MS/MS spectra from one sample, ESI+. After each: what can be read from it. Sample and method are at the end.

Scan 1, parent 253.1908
m/z=68.050 | rel=444 | annotation=C4H6N+ (loss of C10H19NO2)
m/z=70.065 | rel=8642 | annotation=C4H8N+ (loss of C10H17NO2)
m/z=99.987 | rel=298
m/z=116.071 | rel=7109 | annotation=C5H10NO2+ (loss of C9H15N)
m/z=138.128 | rel=9999 | annotation=C9H16N+ (loss of C5H9NO2)
m/z=139.131 | rel=339
m/z=190.159 | rel=2457 | annotation=C13H20N+ (loss of CH5NO2)
m/z=218.154 | rel=981 | annotation=C14H20NO+ (loss of H2O + NH3)
m/z=236.165 | rel=410 | annotation=C14H22NO2+ (loss of NH3)
m/z=253.191 | rel=7006 | annotation=precursor
Interpretation: Tentative composition C14H25N2O2+. RT 235 s.

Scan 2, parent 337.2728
m/z=55.055 | rel=1557 | annotation=C4H7+
m/z=67.054 | rel=3996 | annotation=C5H7+
m/z=69.070 | rel=2937 | annotation=C5H9+
m/z=81.070 | rel=4782 | annotation=C6H9+
m/z=83.086 | rel=2768 | annotation=C6H11+
m/z=95.085 | rel=5815 | annotation=C7H11+
m/z=97.101 | rel=1501 | annotation=C7H13+
m/z=109.101 | rel=3220 | annotation=C8H13+
m/z=123.117 | rel=1527 | annotation=C9H15+
m/z=337.273 | rel=9999 | annotation=precursor
Interpretation: Lipid MG 18:2 (C21H38O4, [M+H-H2O]+); chains and positions are not fixed. RT 447 s.

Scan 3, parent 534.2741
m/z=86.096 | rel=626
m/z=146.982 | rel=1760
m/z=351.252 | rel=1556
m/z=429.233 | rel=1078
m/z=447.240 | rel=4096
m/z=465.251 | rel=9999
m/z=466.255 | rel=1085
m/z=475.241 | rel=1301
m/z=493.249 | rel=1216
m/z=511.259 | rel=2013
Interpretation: Unknown. RT 282 s.

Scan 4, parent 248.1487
m/z=72.081 | rel=5737 | annotation=C4H10N+ (loss of C7H12O5)
m/z=84.044 | rel=2839 | annotation=C4H6NO+ (loss of C7H16O4)
m/z=85.028 | rel=1586 | annotation=C4H5O2+ (loss of C7H17NO3)
m/z=86.096 | rel=4387 | annotation=C5H12N+ (loss of C6H10O5)
m/z=115.063 | rel=1238
m/z=118.086 | rel=5742 | annotation=C5H12NO2+ (loss of C6H10O3)
m/z=184.097 | rel=1219 | annotation=C9H14NO3+ (loss of C2H8O2)
m/z=184.133 | rel=1870 | annotation=C10H18NO2+ (loss of CH2O2 + H2O)
m/z=230.139 | rel=9999 | annotation=C11H20NO4+ (loss of H2O)
m/z=248.150 | rel=1481 | annotation=precursor
Interpretation: Likely formula C11H21NO5 ([M+H]+, ion C11H22NO5+). RT 25 s.
Possible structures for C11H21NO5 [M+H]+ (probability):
  11% CC(C)C(NC(=O)C(O)C(C)(C)CO)C(=O)O (in silico)
  89% other

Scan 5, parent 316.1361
m/z=143.031 | rel=2356 | annotation=C4H8NaO4+ (loss of C8H15NO3)
m/z=154.084 | rel=784 | annotation=C6H13NNaO2+ (loss of C6H10O5)
m/z=196.094 | rel=2993 | annotation=C8H15NNaO3+ (loss of C4H8O4)
m/z=201.061 | rel=817
m/z=202.068 | rel=585 | annotation=C6H13NNaO5+ (loss of C6H10O2)
m/z=218.115 | rel=392
m/z=236.125 | rel=852 | annotation=C11H19NNaO3+ (loss of CH4O4)
m/z=280.115 | rel=559
m/z=298.125 | rel=595 | annotation=C12H21NNaO6+ (loss of H2O)
m/z=316.136 | rel=9999 | annotation=precursor
Interpretation: Ion formula C12H23NNaO7+; adduct and structure open. RT 21 s.

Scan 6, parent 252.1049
m/z=67.055 | rel=81
m/z=81.070 | rel=168 | annotation=C6H9+ (loss of C7H9NO2S)
m/z=95.085 | rel=226 | annotation=C7H11+ (loss of C6H7NO2S)
m/z=109.101 | rel=62
m/z=135.116 | rel=59
m/z=204.047 | rel=56
m/z=220.079 | rel=260 | annotation=C12H14NOS+ (loss of CH4O)
m/z=222.058 | rel=1008 | annotation=C11H12NO2S+ (loss of C2H6)
m/z=237.082 | rel=2193 | annotation=C12H15NO2S+•
m/z=252.105 | rel=9999 | annotation=precursor
Interpretation: Formula C13H17NO2S ([M+H]+), rings plus double bonds: 6. No structure assigned. RT 352 s.

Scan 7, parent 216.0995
m/z=81.070 | rel=453 | annotation=C6H9+ (loss of C5H6NNaO2)
m/z=84.081 | rel=499 | annotation=C5H10N+ (loss of C6H5NaO2)
m/z=84.960 | rel=963
m/z=99.081 | rel=689 | annotation=C6H11O+ (loss of C5H4NNaO)
m/z=111.915 | rel=397
m/z=157.026 | rel=9999 | annotation=C8H6NaO2+ (loss of C3H9N)
m/z=165.008 | rel=763
m/z=192.948 | rel=487
m/z=193.003 | rel=562
m/z=216.101 | rel=1388 | annotation=precursor
Interpretation: Ion formula C11H15NNaO2+; adduct and structure open. Another ion of the same compound would help confirm this. RT 129 s.

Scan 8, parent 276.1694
m/z=94.065 | rel=467 | annotation=C6H8N+ (loss of C9H14N2O2)
m/z=95.060 | rel=3825 | annotation=C5H7N2+ (loss of C10H15NO2)
m/z=99.987 | rel=1139
m/z=117.997 | rel=480
m/z=138.128 | rel=995 | annotation=C9H16N+ (loss of C6H6N2O2)
m/z=150.128 | rel=1356 | annotation=C10H16N+ (loss of C5H6N2O2)
m/z=162.102 | rel=475 | annotation=C9H12N3+ (loss of C6H10O2)
m/z=188.144 | rel=528 | annotation=C13H18N+ (loss of C2H4N2O2)
m/z=230.957 | rel=527
m/z=232.181 | rel=9999 | annotation=C14H22N3+ (loss of CO2)
Interpretation: Ion formula C15H22N3O2+; adduct and structure open. RT 207 s.
Possible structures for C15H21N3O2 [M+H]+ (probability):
  12% CCCCCc1cccn1C(Cc1cnc[nH]1)C(=O)O (in silico)
  88% other

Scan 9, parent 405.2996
m/z=81.070 | rel=3811 | annotation=C6H9+
m/z=95.086 | rel=4179 | annotation=C7H11+
m/z=119.086 | rel=3794 | annotation=C9H11+
m/z=131.086 | rel=3235 | annotation=C10H11+
m/z=133.101 | rel=3034 | annotation=C10H13+
m/z=147.117 | rel=3039 | annotation=C11H15+
m/z=173.132 | rel=3332 | annotation=C13H17+
m/z=184.074 | rel=3247
m/z=313.252 | rel=6386
m/z=405.300 | rel=9999 | annotation=precursor
Interpretation: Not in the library, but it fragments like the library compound (CC(C(O)C=CC(C)(C)O)C1CCC2(C)C3C(=O)C=C4C(CCC(O)C4(C)C)C3(C)CCC12C) offset by -68.0626 = -C5H8. Formula C25H40O4, [M+H]+. Treat the relationship as a lead only. RT 453 s.
